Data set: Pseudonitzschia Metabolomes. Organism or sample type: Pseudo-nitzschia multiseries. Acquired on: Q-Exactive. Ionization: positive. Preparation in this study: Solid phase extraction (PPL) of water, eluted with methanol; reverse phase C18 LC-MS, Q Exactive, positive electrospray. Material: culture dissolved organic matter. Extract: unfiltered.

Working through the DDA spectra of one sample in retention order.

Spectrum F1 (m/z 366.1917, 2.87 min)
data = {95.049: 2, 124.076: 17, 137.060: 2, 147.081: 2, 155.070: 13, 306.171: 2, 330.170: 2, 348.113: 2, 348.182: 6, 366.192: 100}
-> Best ion formula, uncertain: C19H28NO6+. (p = 0.65).
Peak assignments: 366.192: C19H28NO6+ precursor; 348.182: C19H26NO5+ loss of H2O; 330.170: C19H24NO4+ loss of 2 H2O; 306.171: C17H24NO4+ loss of C2H4O2; 155.070: C8H11O3+; 147.081: C10H11O+; 137.060: C8H9O2+; 124.076: C7H10NO+; 95.049: C6H7O+

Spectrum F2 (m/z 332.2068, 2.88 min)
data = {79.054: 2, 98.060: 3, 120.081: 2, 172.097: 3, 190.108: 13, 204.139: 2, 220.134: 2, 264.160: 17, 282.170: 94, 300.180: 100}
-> C16H30NO6+; most likely C16H29NO6 as [M+H]+. No structure assigned. (p = 0.98).
Peak assignments: 300.180: C15H26NO5+ loss of CH4O; 282.170: C15H24NO4+ loss of CH6O2; 264.160: C15H22NO3+ loss of CH8O3; 190.108: C8H16NO4+ loss of C8H14O2

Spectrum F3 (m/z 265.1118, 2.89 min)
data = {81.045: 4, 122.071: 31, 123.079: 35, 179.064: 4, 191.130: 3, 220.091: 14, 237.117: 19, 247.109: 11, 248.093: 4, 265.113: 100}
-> Composition C12H17N4OS+; not identified further. (p = 0.93).
Peak assignments: 265.113: C12H17N4OS+ precursor; 237.117: C11H17N4S+ loss of CO; 220.091: C11H14N3S+ loss of CH3NO; 191.130: C10H15N4+ loss of C2H2OS; 179.064: C9H11N2S+ loss of C3H6N2O; 123.079: C6H9N3+•; 122.071: C6H8N3+ loss of C6H9NOS; 81.045: C4H5N2+ loss of C8H12N2OS

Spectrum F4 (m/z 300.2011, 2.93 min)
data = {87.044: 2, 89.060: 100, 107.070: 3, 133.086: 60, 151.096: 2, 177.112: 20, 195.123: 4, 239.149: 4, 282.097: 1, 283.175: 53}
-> [M+NH4]+ of C12H26O7: Hexaethylene glycol, OCCOCCOCCOCCOCCOCCO. Likely class: Organooxygen compounds. (p = 0.95).
Possible structures for C12H26O7 [M+NH4]+ (probability): Hexaethylene glycol, OCCOCCOCCOCCOCCOCCO 95%; other 5%
Peak assignments: 283.175: C12H27O7+ loss of NH3; 133.086: C6H13O3+ (*CCOCCOCCO); 89.060: C4H9O2+ (*CCOCCO)

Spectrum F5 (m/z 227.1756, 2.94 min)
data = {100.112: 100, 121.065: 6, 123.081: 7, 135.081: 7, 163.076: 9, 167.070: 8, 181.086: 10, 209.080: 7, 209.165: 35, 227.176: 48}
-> Composition C12H23N2O2+; not identified further. (p = 0.92).
Peak assignments: 227.176: C12H23N2O2+ precursor; 209.165: C12H21N2O+ loss of H2O; 135.081: C9H11O+ loss of C3H12N2O; 123.081: C8H11O+ loss of C4H12N2O; 121.065: C8H9O+ loss of C4H14N2O; 100.112: C6H14N+ loss of C6H9NO2

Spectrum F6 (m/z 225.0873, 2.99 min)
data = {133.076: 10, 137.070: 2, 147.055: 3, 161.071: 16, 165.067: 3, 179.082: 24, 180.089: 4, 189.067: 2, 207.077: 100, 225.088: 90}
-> C10H13N2O4+; most likely C10H12N2O4 as [M+H]+. No structure assigned. (p = 0.97).
Possible structures for C10H12N2O4 [M+H]+ (probability): 3-[5-(2-carboxyethyl)pyrazin-2-yl]propanoic acid, O=C(O)CCc1cnc(CCC(=O)O)cn1 28%; other 72%
Peak assignments: 225.088: C10H13N2O4+ precursor; 207.077: C10H11N2O3+ loss of H2O; 179.082: C9H11N2O2+ loss of CH2O2; 161.071: C9H9N2O+ loss of CH2O2 + H2O; 133.076: C8H9N2+ loss of C2H4O4

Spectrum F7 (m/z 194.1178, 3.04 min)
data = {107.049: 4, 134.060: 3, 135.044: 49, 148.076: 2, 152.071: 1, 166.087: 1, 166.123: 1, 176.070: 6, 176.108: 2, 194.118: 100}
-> Composition C11H16NO2+; not identified further. (p = 1.00).
Peak assignments: 194.118: C11H16NO2+ precursor; 135.044: C8H7O2+ loss of C3H9N; 134.060: C8H8NO+ loss of C3H8O; 107.049: C7H7O+ loss of C4H9NO

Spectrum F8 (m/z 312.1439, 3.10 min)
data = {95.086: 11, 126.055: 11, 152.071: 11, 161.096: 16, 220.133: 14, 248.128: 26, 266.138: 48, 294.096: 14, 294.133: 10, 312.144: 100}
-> Formula C15H21NO6, ion [M+H]+. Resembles 3-Pyrrolidineacetic acid, 2-carboxy-4-[(1Z,3E,5R)-5-carboxy-1-methyl-1,3-hexadien-1-yl]-, (2S,3S,4S)- (CC(=CC=CC(C)C(=O)O)C1CNC(C(=O)O)C1CC(=O)O) but not peak for peak; possibly an isomer. Class: Organic acids and derivatives > Carboxylic acids and derivatives.
Peak assignments: 312.144: C15H22NO6+ precursor; 294.133: C15H20NO5+ loss of H2O; 266.138: C14H20NO4+ loss of CH2O2; 248.128: C14H18NO3+ loss of CH2O2 + H2O; 220.133: C13H18NO2+ loss of C2H4O4; 161.096: C11H13O+ loss of C4H9NO5; 152.071: C8H10NO2+ loss of C7H12O4; 126.055: C6H8NO2+ loss of C9H14O4; 95.086: C7H11+

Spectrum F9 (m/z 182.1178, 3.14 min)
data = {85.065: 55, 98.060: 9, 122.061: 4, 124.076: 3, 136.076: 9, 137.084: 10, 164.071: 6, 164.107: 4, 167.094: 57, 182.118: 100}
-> Composition C10H16NO2+; not identified further. (p = 0.99).
Peak assignments: 182.118: C10H16NO2+ precursor; 167.094: C9H13NO2+•; 164.107: C10H14NO+ loss of H2O; 137.084: C8H11NO+•; 136.076: C8H10NO+ loss of C2H6O; 124.076: C7H10NO+ loss of C3H6O; 122.061: C7H8NO+ loss of C3H8O; 98.060: C5H8NO+ loss of C5H8O; 85.065: C5H9O+ loss of C5H7NO

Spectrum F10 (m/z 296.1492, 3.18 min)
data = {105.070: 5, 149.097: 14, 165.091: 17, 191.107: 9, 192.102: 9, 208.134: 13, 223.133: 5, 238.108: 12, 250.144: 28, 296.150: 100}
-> C15H22NO5+; most likely C15H21NO5 as [M+H]+. No structure assigned. (p = 0.90).
Peak assignments: 296.150: C15H22NO5+ precursor; 250.144: C14H20NO3+ loss of CH2O2; 238.108: C12H16NO4+ loss of C3H6O; 223.133: C13H19O3+ loss of C2H3NO2; 208.134: C12H18NO2+ loss of C3H4O3; 192.102: C11H14NO2+ loss of C4H8O3; 191.107: C12H15O2+ loss of C3H7NO3; 165.091: C10H13O2+ loss of C5H9NO3; 149.097: C10H13O+ loss of C5H9NO4; 105.070: C8H9+ loss of C7H13NO5

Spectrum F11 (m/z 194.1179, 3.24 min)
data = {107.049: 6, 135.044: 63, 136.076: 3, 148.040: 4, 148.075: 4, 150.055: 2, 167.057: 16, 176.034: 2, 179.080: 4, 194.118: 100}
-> Composition C11H16NO2+; not identified further. (p = 1.00).
Peak assignments: 194.118: C11H16NO2+ precursor; 148.075: C9H10NO+ loss of C2H6O; 136.076: C8H10NO+ loss of C3H6O; 135.044: C8H7O2+ loss of C3H9N; 107.049: C7H7O+ loss of C4H9NO

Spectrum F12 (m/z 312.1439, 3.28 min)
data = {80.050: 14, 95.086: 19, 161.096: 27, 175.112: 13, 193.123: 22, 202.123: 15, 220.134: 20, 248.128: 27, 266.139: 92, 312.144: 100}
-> Putatively 3-Pyrrolidineacetic acid, 2-carboxy-4-[(1Z,3E,5R)-5-carboxy-1-methyl-1,3-hexadien-1-yl]-, (2S,3S,4S)- (C15H21NO6, [M+H]+): CC(=CC=CC(C)C(=O)O)C1CNC(C(=O)O)C1CC(=O)O. (Organic acids and derivatives / Carboxylic acids and derivatives).
Peak assignments: 312.144: C15H22NO6+ precursor; 266.139: C14H20NO4+ loss of CH2O2; 248.128: C14H18NO3+ loss of CH2O2 + H2O; 220.134: C13H18NO2+ loss of C2H4O4; 202.123: C13H16NO+ loss of C2H6O5; 193.123: C12H17O2+ loss of C3H5NO4; 175.112: C12H15O+ loss of C3H7NO5; 161.096: C11H13O+ loss of C4H9NO5; 95.086: C7H11+; 80.050: C5H6N+

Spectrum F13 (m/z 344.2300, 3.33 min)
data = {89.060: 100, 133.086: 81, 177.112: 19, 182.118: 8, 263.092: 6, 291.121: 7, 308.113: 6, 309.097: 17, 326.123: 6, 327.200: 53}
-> [M+NH4]+ of C14H30O8: heptaethylene glycol, OCCOCCOCCOCCOCCOCCOCCO. Likely class: Organooxygen compounds. (p = 0.92).
Possible structures for C14H30O8 [M+NH4]+ (probability): heptaethylene glycol, OCCOCCOCCOCCOCCOCCOCCO 92%; other 8%
Peak assignments: 182.118: C10H16NO2+ loss of C4H18O6; 177.112: C8H17O4+ (*CCOCCOCCOCCO); 133.086: C6H13O3+ (*CCOCCOCCO); 89.060: C4H9O2+ (*CCOCCO)

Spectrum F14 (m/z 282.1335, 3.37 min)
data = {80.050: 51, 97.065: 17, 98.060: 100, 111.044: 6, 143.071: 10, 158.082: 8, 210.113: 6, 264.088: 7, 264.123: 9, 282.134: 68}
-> Composition C14H20NO5+; not identified further. (p = 0.99).
Peak assignments: 282.134: C14H20NO5+ precursor; 264.123: C14H18NO4+ loss of H2O; 210.113: C11H16NO3+ loss of C3H4O2; 158.082: C7H12NO3+ loss of C7H8O2; 143.071: C7H11O3+ loss of C7H9NO2; 111.044: C6H7O2+ loss of C8H13NO3; 98.060: C5H8NO+ loss of C9H12O4; 97.065: C6H9O+ loss of C8H11NO4; 80.050: C5H6N+

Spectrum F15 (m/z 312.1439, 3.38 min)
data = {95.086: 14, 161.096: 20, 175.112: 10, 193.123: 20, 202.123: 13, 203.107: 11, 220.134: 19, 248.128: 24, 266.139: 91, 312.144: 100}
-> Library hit: 3-Pyrrolidineacetic acid, 2-carboxy-4-[(1Z,3E,5R)-5-carboxy-1-methyl-1,3-hexadien-1-yl]-, (2S,3S,4S)-; C15H21NO6; [M+H]+; CC(=CC=CC(C)C(=O)O)C1CNC(C(=O)O)C1CC(=O)O. Belongs to Organic acids and derivatives / Carboxylic acids and derivatives.
Peak assignments: 312.144: C15H22NO6+ precursor; 266.139: C14H20NO4+ loss of CH2O2; 248.128: C14H18NO3+ loss of CH2O2 + H2O; 220.134: C13H18NO2+ loss of C2H4O4; 203.107: C13H15O2+ loss of C2H7NO4; 202.123: C13H16NO+ loss of C2H6O5; 193.123: C12H17O2+ loss of C3H5NO4; 175.112: C12H15O+ loss of C3H7NO5; 161.096: C11H13O+ loss of C4H9NO5; 95.086: C7H11+

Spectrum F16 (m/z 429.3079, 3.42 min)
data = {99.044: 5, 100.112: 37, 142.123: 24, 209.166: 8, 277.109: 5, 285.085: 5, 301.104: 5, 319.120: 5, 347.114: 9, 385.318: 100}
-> C21H41N4O5+; most likely C21H40N4O5 as [M+H]+. No structure assigned. (p = 0.91).
Peak assignments: 385.318: C20H41N4O3+ loss of CO2; 209.166: C12H21N2O+; 142.123: C8H16NO+; 100.112: C6H14N+; 99.044: C5H7O2+

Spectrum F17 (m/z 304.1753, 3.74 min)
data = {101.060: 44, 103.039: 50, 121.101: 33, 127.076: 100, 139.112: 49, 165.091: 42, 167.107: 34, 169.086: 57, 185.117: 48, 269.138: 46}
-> Composition C14H26NO6+; not identified further. (p = 1.00).
Peak assignments: 269.138: C14H21O5+ loss of H2O + NH3; 185.117: C10H17O3+ loss of C4H9NO3; 169.086: C9H13O3+ loss of C5H13NO3; 167.107: C10H15O2+ loss of C4H11NO4; 165.091: C10H13O2+ loss of C4H13NO4; 139.112: C9H15O+ loss of C5H11NO5; 127.076: C7H11O2+ loss of C7H15NO4; 121.101: C9H13+ loss of C5H13NO6; 103.039: C4H7O3+; 101.060: C5H9O2+

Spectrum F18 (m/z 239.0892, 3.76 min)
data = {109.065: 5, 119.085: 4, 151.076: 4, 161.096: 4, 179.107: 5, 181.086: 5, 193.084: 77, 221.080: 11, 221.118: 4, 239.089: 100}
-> C10H16NaO5+; most likely C10H16O5 as [M+Na]+. No structure assigned. (p = 0.91).
Peak assignments: 239.089: C10H16NaO5+ precursor; 221.080: C10H14NaO4+ loss of H2O; 193.084: C9H14NaO3+ loss of CH2O2; 181.086: C10H13O3+ loss of H3NaO2; 151.076: C9H11O2+ loss of CH5NaO3; 119.085: C9H11+ loss of CH5NaO5; 109.065: C7H9O+ loss of C3H7NaO4

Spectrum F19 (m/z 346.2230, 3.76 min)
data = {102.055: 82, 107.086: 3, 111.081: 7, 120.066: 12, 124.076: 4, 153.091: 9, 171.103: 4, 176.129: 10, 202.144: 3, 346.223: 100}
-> C17H32NO6+; most likely C17H31NO6 as [M+H]+. No structure assigned. (p = 0.82).
Peak assignments: 346.223: C17H32NO6+ precursor; 176.129: C8H18NO3+ loss of C9H14O3; 171.103: C9H15O3+ loss of C8H17NO3; 153.091: C9H13O2+ loss of C8H19NO4; 124.076: C7H10NO+; 120.066: C4H10NO3+; 111.081: C7H11O+; 102.055: C4H8NO2+

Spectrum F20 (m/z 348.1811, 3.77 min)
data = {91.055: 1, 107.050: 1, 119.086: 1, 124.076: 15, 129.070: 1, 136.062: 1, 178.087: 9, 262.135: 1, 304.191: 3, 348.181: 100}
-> Best ion formula, uncertain: C19H26NO5+. (p = 0.65).
Peak assignments: 348.181: C19H26NO5+ precursor; 304.191: C18H26NO3+ loss of CO2; 178.087: C10H12NO2+ loss of C9H14O3; 124.076: C7H10NO+; 119.086: C9H11+; 107.050: C7H7O+; 91.055: C7H7+

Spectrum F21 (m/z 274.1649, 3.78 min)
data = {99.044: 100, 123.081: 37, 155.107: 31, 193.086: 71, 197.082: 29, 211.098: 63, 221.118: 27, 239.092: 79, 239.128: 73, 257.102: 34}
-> C13H24NO5+; most likely C13H20O5 as [M+NH4]+. No structure assigned. (p = 0.91).
Peak assignments: 239.128: C13H19O4+ loss of H2O + NH3; 221.118: C13H17O3+ loss of 2 H2O + NH3; 211.098: C11H15O4+ loss of C2H9NO; 197.082: C10H13O4+ loss of C3H11NO; 193.086: C11H13O3+ loss of C2H11NO2; 155.107: C9H15O2+ loss of C4H9NO3; 123.081: C8H11O+ loss of C5H13NO4; 99.044: C5H7O2+ loss of C8H17NO3

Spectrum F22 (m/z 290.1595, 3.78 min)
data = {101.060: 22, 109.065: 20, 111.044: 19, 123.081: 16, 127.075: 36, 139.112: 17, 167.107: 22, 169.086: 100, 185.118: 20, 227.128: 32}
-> Composition C13H24NO6+; not identified further. (p = 0.98).
Peak assignments: 227.128: C12H19O4+ loss of CH5NO2; 185.118: C10H17O3+ loss of C3H7NO3; 169.086: C9H13O3+ loss of C4H11NO3; 167.107: C10H15O2+ loss of C3H9NO4; 139.112: C9H15O+ loss of C4H9NO5; 127.075: C7H11O2+ loss of C6H13NO4; 123.081: C8H11O+ loss of C5H13NO5; 111.044: C6H7O2+ loss of C7H17NO4; 109.065: C7H9O+ loss of C6H15NO5; 101.060: C5H9O2+ loss of C8H15NO4

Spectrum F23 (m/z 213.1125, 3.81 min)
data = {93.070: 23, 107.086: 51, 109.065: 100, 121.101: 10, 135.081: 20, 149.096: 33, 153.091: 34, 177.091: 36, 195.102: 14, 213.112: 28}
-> C11H17O4+; most likely C11H16O4 as [M+H]+. No structure assigned. (p = 0.89).
Peak assignments: 213.112: C11H17O4+ precursor; 195.102: C11H15O3+ loss of H2O; 177.091: C11H13O2+ loss of 2 H2O; 153.091: C9H13O2+ loss of C2H4O2; 149.096: C10H13O+ loss of CH2O2 + H2O; 135.081: C9H11O+ loss of C2H6O3; 121.101: C9H13+ loss of C2H4O4; 109.065: C7H9O+ loss of C4H8O3; 107.086: C8H11+ loss of C3H6O4; 93.070: C7H9+ loss of C4H8O4

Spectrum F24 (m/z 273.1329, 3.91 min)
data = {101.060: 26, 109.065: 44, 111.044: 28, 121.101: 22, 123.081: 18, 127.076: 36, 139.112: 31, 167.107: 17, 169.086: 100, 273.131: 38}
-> C13H21O6+; most likely C13H20O6 as [M+H]+. No structure assigned. (p = 0.91).
Peak assignments: 273.131: C13H21O6+ precursor; 169.086: C9H13O3+ loss of C4H8O3; 167.107: C10H15O2+ loss of C3H6O4; 139.112: C9H15O+ loss of C4H6O5; 127.076: C7H11O2+ loss of C6H10O4; 123.081: C8H11O+ loss of C5H10O5; 121.101: C9H13+ loss of C4H8O6; 111.044: C6H7O2+ loss of C7H14O4; 109.065: C7H9O+ loss of C6H12O5; 101.060: C5H9O2+ loss of C8H12O4

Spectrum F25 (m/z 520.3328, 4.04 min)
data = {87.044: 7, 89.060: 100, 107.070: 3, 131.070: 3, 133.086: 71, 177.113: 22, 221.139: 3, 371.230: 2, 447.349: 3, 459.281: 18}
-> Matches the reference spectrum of undecaethylene glycol. Formula C22H46O12, ion [M+NH4]+, structure OCCOCCOCCOCCOCCOCCOCCOCCOCCOCCOCCO. Compound class: Organic oxygen compounds / Organooxygen compounds.
Peak assignments: 221.139: C10H21O5+ (*CCOCCOCCOCCOCCO); 177.113: C8H17O4+ (*CCOCCOCCOCCO); 133.086: C6H13O3+ (*CCOCCOCCO); 131.070: C6H11O3+; 89.060: C4H9O2+ (*CCOCCO); 87.044: C4H7O2+

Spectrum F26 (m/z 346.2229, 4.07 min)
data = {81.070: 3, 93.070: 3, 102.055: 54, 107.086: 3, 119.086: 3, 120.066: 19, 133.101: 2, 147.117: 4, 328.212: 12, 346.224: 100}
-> C17H32NO6+; most likely C17H31NO6 as [M+H]+. No structure assigned. (p = 0.75).
Peak assignments: 346.224: C17H32NO6+ precursor; 328.212: C17H30NO5+ loss of H2O; 147.117: C11H15+ loss of C6H17NO6; 133.101: C10H13+; 120.066: C4H10NO3+; 119.086: C9H11+; 107.086: C8H11+; 102.055: C4H8NO2+; 93.070: C7H9+; 81.070: C6H9+

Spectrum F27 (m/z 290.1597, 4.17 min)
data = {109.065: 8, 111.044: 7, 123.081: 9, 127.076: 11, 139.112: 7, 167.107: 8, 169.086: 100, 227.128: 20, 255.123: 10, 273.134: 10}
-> Composition C13H24NO6+; not identified further. (p = 1.00).
Peak assignments: 273.134: C13H21O6+ loss of NH3; 255.123: C13H19O5+ loss of H2O + NH3; 227.128: C12H19O4+ loss of CH5NO2; 169.086: C9H13O3+ loss of C4H11NO3; 167.107: C10H15O2+ loss of C3H9NO4; 139.112: C9H15O+ loss of C4H9NO5; 127.076: C7H11O2+ loss of C6H13NO4; 123.081: C8H11O+ loss of C5H13NO5; 111.044: C6H7O2+ loss of C7H17NO4; 109.065: C7H9O+ loss of C6H15NO5

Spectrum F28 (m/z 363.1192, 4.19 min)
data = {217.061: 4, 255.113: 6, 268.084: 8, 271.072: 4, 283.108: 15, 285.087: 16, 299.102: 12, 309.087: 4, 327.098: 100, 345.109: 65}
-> C17H19N2O7+; most likely C17H18N2O7 as [M+H]+. No structure assigned. (p = 0.84).
Peak assignments: 345.109: C17H17N2O6+ loss of H2O; 327.098: C17H15N2O5+ loss of 2 H2O; 309.087: C17H13N2O4+ loss of 3 H2O; 299.102: C16H15N2O4+ loss of CH2O2 + H2O; 285.087: C15H13N2O4+ loss of C2H6O3; 283.108: C16H15N2O3+ loss of CH4O4; 271.072: C14H11N2O4+ loss of C3H8O3; 255.113: C15H15N2O2+ loss of C2H4O5

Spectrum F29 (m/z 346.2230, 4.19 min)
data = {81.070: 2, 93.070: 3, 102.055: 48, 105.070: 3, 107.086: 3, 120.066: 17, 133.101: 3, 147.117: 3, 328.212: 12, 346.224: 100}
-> C17H32NO6+; most likely C17H31NO6 as [M+H]+. No structure assigned. (p = 0.75).
Peak assignments: 346.224: C17H32NO6+ precursor; 328.212: C17H30NO5+ loss of H2O; 147.117: C11H15+ loss of C6H17NO6; 133.101: C10H13+; 120.066: C4H10NO3+; 107.086: C8H11+; 105.070: C8H9+; 102.055: C4H8NO2+; 93.070: C7H9+; 81.070: C6H9+

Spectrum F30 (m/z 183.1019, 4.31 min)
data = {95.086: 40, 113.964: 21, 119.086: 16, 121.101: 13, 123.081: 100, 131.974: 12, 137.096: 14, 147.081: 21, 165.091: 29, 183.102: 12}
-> C10H15O3+; most likely C10H14O3 as [M+H]+. No structure assigned. (p = 0.88).
Peak assignments: 183.102: C10H15O3+ precursor; 165.091: C10H13O2+ loss of H2O; 147.081: C10H11O+ loss of 2 H2O; 137.096: C9H13O+ loss of CH2O2; 123.081: C8H11O+ loss of C2H4O2; 121.101: C9H13+ loss of CH2O3; 119.086: C9H11+ loss of CH2O2 + H2O; 95.086: C7H11+ loss of C3H4O3

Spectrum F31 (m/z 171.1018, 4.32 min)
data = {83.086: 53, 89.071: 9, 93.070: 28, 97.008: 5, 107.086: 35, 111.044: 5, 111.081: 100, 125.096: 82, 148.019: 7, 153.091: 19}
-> C9H15O3+; most likely C9H14O3 as [M+H]+. No structure assigned. (p = 0.87).
Peak assignments: 153.091: C9H13O2+ loss of H2O; 125.096: C8H13O+ loss of CH2O2; 111.081: C7H11O+ loss of C2H4O2; 111.044: C6H7O2+ loss of C3H8O; 107.086: C8H11+ loss of CH2O2 + H2O; 93.070: C7H9+ loss of C2H6O3; 83.086: C6H11+ loss of C3H4O3

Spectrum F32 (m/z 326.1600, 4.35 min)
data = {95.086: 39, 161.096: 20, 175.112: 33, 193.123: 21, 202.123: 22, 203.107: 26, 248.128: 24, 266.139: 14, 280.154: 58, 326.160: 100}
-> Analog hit: 3-Pyrrolidineacetic acid, 2-carboxy-4-[(1Z,3E,5R)-5-carboxy-1-methyl-1,3-hexadien-1-yl]-, (2S,3S,4S)- | CC(=CC=CC(C)C(=O)O)C1CNC(C(=O)O)C1CC(=O)O | [M+H]+ | delta +14.0157 | +CH2. Likely C16H23NO6, observed as [M+H]+. Suggests one more CH2 (methylated form or homolog). Treat the relationship as a lead only.
Peak assignments: 326.160: C16H24NO6+ precursor; 280.154: C15H22NO4+ loss of CH2O2; 266.139: C14H20NO4+ loss of C2H4O2; 248.128: C14H18NO3+ loss of C2H6O3; 203.107: C13H15O2+ loss of C3H9NO4; 202.123: C13H16NO+ loss of C3H8O5; 193.123: C12H17O2+ loss of C4H7NO4; 175.112: C12H15O+ loss of C4H9NO5; 161.096: C11H13O+ loss of C5H11NO5; 95.086: C7H11+

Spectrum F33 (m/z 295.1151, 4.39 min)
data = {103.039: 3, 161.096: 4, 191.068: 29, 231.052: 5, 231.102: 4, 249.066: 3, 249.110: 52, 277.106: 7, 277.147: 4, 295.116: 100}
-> Composition C13H20NaO6+; not identified further. This ion alone may not settle the call. (p = 0.93).
Peak assignments: 295.116: C13H20NaO6+ precursor; 277.106: C13H18NaO5+ loss of H2O; 249.110: C12H18NaO4+ loss of CH2O2; 191.068: C9H12NaO3+ loss of C4H8O3; 161.096: C11H13O+ loss of C2H7NaO5; 103.039: C4H7O3+ loss of C9H13NaO3

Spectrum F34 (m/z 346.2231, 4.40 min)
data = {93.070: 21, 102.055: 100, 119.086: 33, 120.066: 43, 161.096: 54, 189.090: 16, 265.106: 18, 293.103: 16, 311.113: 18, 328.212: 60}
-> Best ion formula, uncertain: C17H32NO6+. (p = 0.69).
Possible structures for C17H31NO6 [M+H]+ (probability): COC(=O)CCCCCCCCCCC(=O)NC(C(=O)O)C(C)O 35%; CC(O)C(NC(=O)CCCCCCCCCCCC(=O)O)C(=O)O 11%; O=C(O)CCCCCCCCCCCC(=O)NC(CCO)C(=O)O (in silico) 3%; other 51%
Peak assignments: 328.212: C17H30NO5+ loss of H2O; 189.090: C12H13O2+ loss of C5H19NO4; 161.096: C11H13O+ loss of C6H19NO5; 120.066: C4H10NO3+; 119.086: C9H11+; 102.055: C4H8NO2+; 93.070: C7H9+

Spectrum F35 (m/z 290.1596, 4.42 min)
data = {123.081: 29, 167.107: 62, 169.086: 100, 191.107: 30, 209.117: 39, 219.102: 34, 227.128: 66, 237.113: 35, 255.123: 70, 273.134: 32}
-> Composition C13H24NO6+; not identified further. (p = 1.00).
Peak assignments: 273.134: C13H21O6+ loss of NH3; 255.123: C13H19O5+ loss of H2O + NH3; 237.113: C13H17O4+ loss of 2 H2O + NH3; 227.128: C12H19O4+ loss of CH5NO2; 219.102: C13H15O3+ loss of H9NO3; 209.117: C12H17O3+ loss of CH7NO3; 191.107: C12H15O2+ loss of CH9NO4; 169.086: C9H13O3+ loss of C4H11NO3; 167.107: C10H15O2+ loss of C3H9NO4; 123.081: C8H11O+ loss of C5H13NO5

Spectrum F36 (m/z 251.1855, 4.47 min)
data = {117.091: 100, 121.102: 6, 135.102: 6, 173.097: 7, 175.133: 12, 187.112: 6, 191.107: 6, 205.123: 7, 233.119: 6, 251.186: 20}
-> C12H27O5+; most likely C12H26O5 as [M+H]+. No structure assigned. Likely class: Organooxygen compounds. (p = 0.99).
Peak assignments: 251.186: C12H27O5+ precursor; 175.133: C9H19O3+ loss of C3H8O2; 135.102: C6H15O3+ loss of C6H12O2; 121.102: C9H13+ loss of C3H14O5; 117.091: C6H13O2+ loss of C6H14O3

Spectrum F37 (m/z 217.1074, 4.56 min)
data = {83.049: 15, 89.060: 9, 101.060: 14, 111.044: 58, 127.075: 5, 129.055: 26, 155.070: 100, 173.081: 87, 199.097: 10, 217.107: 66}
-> Composition C10H17O5+; not identified further. (p = 0.99).
Peak assignments: 217.107: C10H17O5+ precursor; 199.097: C10H15O4+ loss of H2O; 173.081: C8H13O4+ loss of C2H4O; 155.070: C8H11O3+ loss of C2H6O2; 129.055: C6H9O3+ loss of C4H8O2; 127.075: C7H11O2+ loss of C3H6O3; 111.044: C6H7O2+ loss of C4H10O3; 101.060: C5H9O2+ loss of C5H8O3; 89.060: C4H9O2+ loss of C6H8O3; 83.049: C5H7O+ loss of C5H10O4

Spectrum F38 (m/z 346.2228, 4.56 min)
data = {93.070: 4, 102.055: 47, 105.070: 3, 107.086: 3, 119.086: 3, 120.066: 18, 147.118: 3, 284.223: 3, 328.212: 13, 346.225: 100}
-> C17H32NO6+; most likely C17H31NO6 as [M+H]+. No structure assigned. (p = 0.75).
Peak assignments: 346.225: C17H32NO6+ precursor; 328.212: C17H30NO5+ loss of H2O; 284.223: C16H30NO3+ loss of CH2O3; 147.118: C11H15+ loss of C6H17NO6; 120.066: C4H10NO3+; 119.086: C9H11+; 107.086: C8H11+; 105.070: C8H9+; 102.055: C4H8NO2+; 93.070: C7H9+
